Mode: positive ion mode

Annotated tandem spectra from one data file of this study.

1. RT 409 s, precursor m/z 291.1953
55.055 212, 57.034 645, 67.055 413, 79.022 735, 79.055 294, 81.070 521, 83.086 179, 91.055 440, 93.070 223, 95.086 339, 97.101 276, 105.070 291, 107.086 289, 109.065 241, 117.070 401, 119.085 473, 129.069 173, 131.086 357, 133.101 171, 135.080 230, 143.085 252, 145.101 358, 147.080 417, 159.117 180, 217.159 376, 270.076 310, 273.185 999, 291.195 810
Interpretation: Ion formula C18H27O3+; adduct and structure open. Estimated probability 1.00.
Peaks:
- 291.195 = precursor
- 273.185 = C18H25O2+ (loss of H2O)
- 217.159 = C15H21O+ (loss of C3H6O2)
- 159.117 = C12H15+
- 147.080 = C10H11O+
- 145.101 = C11H13+
- 143.085 = C11H11+
- 135.080 = C9H11O+
- 133.101 = C10H13+
- 131.086 = C10H11+
- 129.069 = C10H9+
- 119.085 = C9H11+
- 117.070 = C9H9+
- 109.065 = C7H9O+
- 107.086 = C8H11+
- 105.070 = C8H9+
- 97.101 = C7H13+
- 95.086 = C7H11+
- 93.070 = C7H9+
- 91.055 = C7H7+
- 83.086 = C6H11+
- 81.070 = C6H9+
- 79.055 = C6H7+
- 67.055 = C5H7+
- 57.034 = C3H5O+
- 55.055 = C4H7+

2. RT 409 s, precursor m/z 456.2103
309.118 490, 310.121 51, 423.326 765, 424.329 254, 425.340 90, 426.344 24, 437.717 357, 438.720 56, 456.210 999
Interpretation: Unassigned.

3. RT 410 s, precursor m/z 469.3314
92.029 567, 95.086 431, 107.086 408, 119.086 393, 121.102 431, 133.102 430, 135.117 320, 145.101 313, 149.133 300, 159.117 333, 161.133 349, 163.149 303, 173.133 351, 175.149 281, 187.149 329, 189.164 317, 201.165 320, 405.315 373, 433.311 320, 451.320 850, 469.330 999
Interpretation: Ion formula C30H45O4+; adduct and structure open. May be an in-source fragment. Estimated probability 0.99.
Peaks:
- 469.330 = precursor
- 451.320 = C30H43O3+ (loss of H2O)
- 433.311 = C30H41O2+ (loss of 2 H2O)
- 405.315 = C29H41O+ (loss of CH2O2 + H2O)
- 189.164 = C14H21+
- 187.149 = C14H19+
- 175.149 = C13H19+
- 173.133 = C13H17+
- 163.149 = C12H19+
- 161.133 = C12H17+
- 159.117 = C12H15+
- 149.133 = C11H17+
- 145.101 = C11H13+
- 135.117 = C10H15+
- 133.102 = C10H13+
- 121.102 = C9H13+
- 119.086 = C9H11+
- 107.086 = C8H11+
- 95.086 = C7H11+

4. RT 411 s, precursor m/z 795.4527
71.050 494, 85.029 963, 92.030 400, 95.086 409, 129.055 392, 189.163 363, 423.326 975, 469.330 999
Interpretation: CC1CCC2(C(=O)OC3OC(CO)C(O)C(O)C3O)CCC3(C(=O)O)C(=CCC4C5(C)CCC(OC6OC(C)C(O)C(O)C6O)C(C)(C)C5CCC43C)C2C1C or a close isomer (C42H66O14, [M+H]+). Likely class: Prenol lipids. Estimated probability 0.91.
Chance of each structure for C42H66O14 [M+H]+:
- CC1CCC2(C(=O)OC3OC(CO)C(O)C(O)C3O)CCC3(C(=O)O)C(=CCC4C5(C)CCC(OC6OC(C)C(O)C(O)C6O)C(C)(C)C5CCC43C)C2C1C (6%)
- CC1CCC2(C(=O)O)CCC3(C(=O)O)C(=CCC4C5(C)CCC(OC6OC(C)C(O)C(OC7OC(CO)C(O)C(O)C7O)C6O)C(C)(C)C5CCC43C)C2C1C (4%)
- not listed (90%)
Peaks:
- 469.330 = C30H45O4+
- 423.326 = C29H43O2+
- 189.163 = C14H21+
- 129.055 = C6H9O3+
- 95.086 = C7H11+
- 85.029 = C4H5O2+
- 71.050 = C4H7O+

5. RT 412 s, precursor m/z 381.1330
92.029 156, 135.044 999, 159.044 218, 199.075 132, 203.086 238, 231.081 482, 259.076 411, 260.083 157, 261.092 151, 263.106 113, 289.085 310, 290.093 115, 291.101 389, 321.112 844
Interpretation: Ion formula C22H21O6+; adduct and structure open. Estimated probability 1.00.
Peaks:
- 321.112 = C20H17O4+ (loss of C2H4O2)
- 291.101 = C19H15O3+ (loss of C3H6O3)
- 290.093 = C19H14O3+•
- 289.085 = C19H13O3+ (loss of C3H8O3)
- 261.092 = C18H13O2+
- 260.083 = C18H12O2+•
- 259.076 = C18H11O2+
- 231.081 = C17H11O+
- 203.086 = C16H11+
- 199.075 = C13H11O2+
- 159.044 = C10H7O2+
- 135.044 = C8H7O2+

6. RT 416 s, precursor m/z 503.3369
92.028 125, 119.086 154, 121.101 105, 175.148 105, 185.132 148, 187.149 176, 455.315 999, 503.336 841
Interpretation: Tentative composition C30H47O6+. Estimated probability 0.53.
Chance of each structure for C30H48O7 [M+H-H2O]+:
- Platicodigenin, CC1(C)CCC2(C(=O)O)C(O)CC3(C)C(=CCC4C5(C)CC(O)C(O)C(CO)(CO)C5CCC43C)C2C1 (13%)
- not listed (87%)
Peaks:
- 503.336 = precursor
- 455.315 = C29H43O4+ (loss of CH4O2)
- 187.149 = C14H19+
- 185.132 = C14H17+
- 175.148 = C13H19+
- 121.101 = C9H13+
- 119.086 = C9H11+

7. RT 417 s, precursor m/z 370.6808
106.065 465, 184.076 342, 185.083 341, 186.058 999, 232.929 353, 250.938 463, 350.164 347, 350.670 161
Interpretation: No confident match or formula.

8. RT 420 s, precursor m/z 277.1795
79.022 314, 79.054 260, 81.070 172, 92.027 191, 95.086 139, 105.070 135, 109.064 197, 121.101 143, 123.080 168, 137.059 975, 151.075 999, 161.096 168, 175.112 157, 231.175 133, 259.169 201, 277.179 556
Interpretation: Ion formula C17H25O3+; adduct and structure open. May be an in-source fragment. Estimated probability 0.99.
Peaks:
- 277.179 = precursor
- 259.169 = C17H23O2+ (loss of H2O)
- 231.175 = C16H23O+ (loss of CH2O2)
- 175.112 = C12H15O+
- 161.096 = C11H13O+
- 151.075 = C9H11O2+
- 137.059 = C8H9O2+
- 123.080 = C8H11O+
- 121.101 = C9H13+
- 109.064 = C7H9O+
- 105.070 = C8H9+
- 95.086 = C7H11+
- 81.070 = C6H9+
- 79.054 = C6H7+

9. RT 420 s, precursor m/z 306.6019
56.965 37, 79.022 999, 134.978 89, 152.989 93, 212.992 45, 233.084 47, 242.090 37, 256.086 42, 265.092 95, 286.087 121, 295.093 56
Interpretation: No confident match or formula.

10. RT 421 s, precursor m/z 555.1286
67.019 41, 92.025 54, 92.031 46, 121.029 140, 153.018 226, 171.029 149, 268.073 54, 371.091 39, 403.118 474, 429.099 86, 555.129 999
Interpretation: Likely formula C31H22O10 ([M+H]+, ion C31H23O10+). Estimated probability 0.98.
Peaks:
- 555.129 = precursor
- 403.118 = C24H19O6+
- 371.091 = C23H15O5+
- 268.073 = C16H12O4+•
- 171.029 = C7H7O5+
- 153.018 = C7H5O4+
- 121.029 = C7H5O2+
- 92.025 = C6H4O+•
- 67.019 = C4H3O+

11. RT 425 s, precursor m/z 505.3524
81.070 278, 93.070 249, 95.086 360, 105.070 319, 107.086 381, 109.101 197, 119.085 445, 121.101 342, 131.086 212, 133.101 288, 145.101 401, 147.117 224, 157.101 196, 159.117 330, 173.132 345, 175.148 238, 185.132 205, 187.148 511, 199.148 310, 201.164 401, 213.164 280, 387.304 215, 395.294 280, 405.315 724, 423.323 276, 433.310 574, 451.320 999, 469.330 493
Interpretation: Ion formula C30H49O6+; adduct and structure open. Estimated probability 1.00.
Peaks:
- 469.330 = C30H45O4+ (loss of 2 H2O)
- 451.320 = C30H43O3+ (loss of 3 H2O)
- 433.310 = C30H41O2+ (loss of H8O4)
- 405.315 = C29H41O+
- 395.294 = C27H39O2+
- 387.304 = C29H39+
- 213.164 = C16H21+
- 201.164 = C15H21+
- 199.148 = C15H19+
- 187.148 = C14H19+
- 185.132 = C14H17+
- 175.148 = C13H19+
- 173.132 = C13H17+
- 159.117 = C12H15+
- 157.101 = C12H13+
- 147.117 = C11H15+
- 145.101 = C11H13+
- 133.101 = C10H13+
- 131.086 = C10H11+
- 121.101 = C9H13+
- 119.085 = C9H11+
- 109.101 = C8H13+
- 107.086 = C8H11+
- 105.070 = C8H9+
- 95.086 = C7H11+
- 93.070 = C7H9+
- 81.070 = C6H9+

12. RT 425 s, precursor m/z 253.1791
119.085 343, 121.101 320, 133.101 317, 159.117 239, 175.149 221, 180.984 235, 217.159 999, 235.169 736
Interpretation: Ion formula C15H25O3+; adduct and structure open. Estimated probability 0.98.
Peaks:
- 235.169 = C15H23O2+ (loss of H2O)
- 217.159 = C15H21O+ (loss of 2 H2O)
- 175.149 = C13H19+ (loss of C2H6O3)
- 159.117 = C12H15+ (loss of C3H10O3)
- 133.101 = C10H13+
- 121.101 = C9H13+
- 119.085 = C9H11+

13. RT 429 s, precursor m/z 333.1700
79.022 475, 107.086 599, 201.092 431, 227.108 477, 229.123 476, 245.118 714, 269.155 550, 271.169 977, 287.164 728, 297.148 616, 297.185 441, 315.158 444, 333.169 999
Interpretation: Ion formula C19H25O5+; adduct and structure open. Estimated probability 0.90.
Peaks:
- 333.169 = precursor
- 315.158 = C19H23O4+ (loss of H2O)
- 297.148 = C19H21O3+ (loss of 2 H2O)
- 287.164 = C18H23O3+ (loss of CH2O2)
- 271.169 = C18H23O2+ (loss of CH2O3)
- 269.155 = C18H21O2+ (loss of CH2O2 + H2O)
- 245.118 = C15H17O3+ (loss of C4H8O2)
- 229.123 = C15H17O2+
- 227.108 = C15H15O2+
- 201.092 = C13H13O2+
- 107.086 = C8H11+

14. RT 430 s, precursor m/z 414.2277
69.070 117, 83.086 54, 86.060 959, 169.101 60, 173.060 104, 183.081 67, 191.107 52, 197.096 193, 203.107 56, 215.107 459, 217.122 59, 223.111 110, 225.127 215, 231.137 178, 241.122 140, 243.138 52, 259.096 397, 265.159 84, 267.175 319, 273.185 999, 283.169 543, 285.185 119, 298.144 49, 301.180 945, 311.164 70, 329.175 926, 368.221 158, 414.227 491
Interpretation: Ion formula C24H32NO5+; adduct and structure open. Estimated probability 0.99.
Peaks:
- 414.227 = precursor
- 368.221 = C23H30NO3+ (loss of CH2O2)
- 329.175 = C20H25O4+ (loss of C4H7NO)
- 311.164 = C20H23O3+
- 301.180 = C19H25O3+
- 298.144 = C18H20NO3+
- 285.185 = C19H25O2+
- 283.169 = C19H23O2+
- 273.185 = C18H25O2+
- 267.175 = C19H23O+
- 265.159 = C19H21O+
- 259.096 = C15H15O4+
- 243.138 = C16H19O2+
- 241.122 = C16H17O2+
- 231.137 = C15H19O2+
- 225.127 = C16H17O+
- 223.111 = C16H15O+
- 217.122 = C14H17O2+
- 215.107 = C14H15O2+
- 203.107 = C13H15O2+
- 197.096 = C14H13O+
- 191.107 = C12H15O2+
- 183.081 = C13H11O+
- 173.060 = C11H9O2+
- 169.101 = C13H13+
- 86.060 = C4H8NO+
- 83.086 = C6H11+
- 69.070 = C5H9+
